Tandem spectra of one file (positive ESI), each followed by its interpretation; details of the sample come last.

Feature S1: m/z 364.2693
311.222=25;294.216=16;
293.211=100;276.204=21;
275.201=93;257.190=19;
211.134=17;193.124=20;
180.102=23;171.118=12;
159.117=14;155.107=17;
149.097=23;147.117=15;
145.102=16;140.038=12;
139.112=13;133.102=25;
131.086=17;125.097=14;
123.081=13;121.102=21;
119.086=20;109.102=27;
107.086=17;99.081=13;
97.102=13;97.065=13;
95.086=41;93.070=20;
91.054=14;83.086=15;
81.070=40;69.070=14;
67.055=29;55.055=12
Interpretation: Ion formula C18H38NO6+; adduct and structure open. (p = 1.00). Eluted at 224 s.

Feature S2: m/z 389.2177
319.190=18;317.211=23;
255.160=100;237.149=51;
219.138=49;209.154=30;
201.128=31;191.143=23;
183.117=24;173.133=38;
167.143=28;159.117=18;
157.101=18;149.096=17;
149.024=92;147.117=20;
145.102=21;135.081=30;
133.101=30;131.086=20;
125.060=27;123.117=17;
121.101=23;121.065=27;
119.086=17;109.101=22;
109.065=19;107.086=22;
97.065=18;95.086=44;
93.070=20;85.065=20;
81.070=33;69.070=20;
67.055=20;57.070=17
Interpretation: Likely formula C19H32O8 ([M+H]+, ion C19H33O8+). (p = 0.92). Eluted at 225 s.

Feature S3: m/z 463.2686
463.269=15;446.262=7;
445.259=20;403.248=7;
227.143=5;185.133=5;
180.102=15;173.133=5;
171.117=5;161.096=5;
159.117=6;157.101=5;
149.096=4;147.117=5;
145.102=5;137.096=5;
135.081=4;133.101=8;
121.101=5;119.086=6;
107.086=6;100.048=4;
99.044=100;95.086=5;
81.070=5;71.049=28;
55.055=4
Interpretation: Main product ions: 445.259 C26H37O6+, 403.248 C24H35O5+, 133.101 C10H13+, 107.086 C8H11+, 99.044 C5H7O2+, 71.049 C4H7O+. Ion formula C26H39O7+; adduct and structure open. (p = 1.00). Eluted at 225 s.

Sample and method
Source: Homo sapiens
Mass spectrometer: Q Exactive
Study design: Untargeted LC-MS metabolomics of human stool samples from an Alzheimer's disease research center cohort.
Material: stool
Study: U19 Stanford ADRC Samples
Tags: metabolomics, stool samples
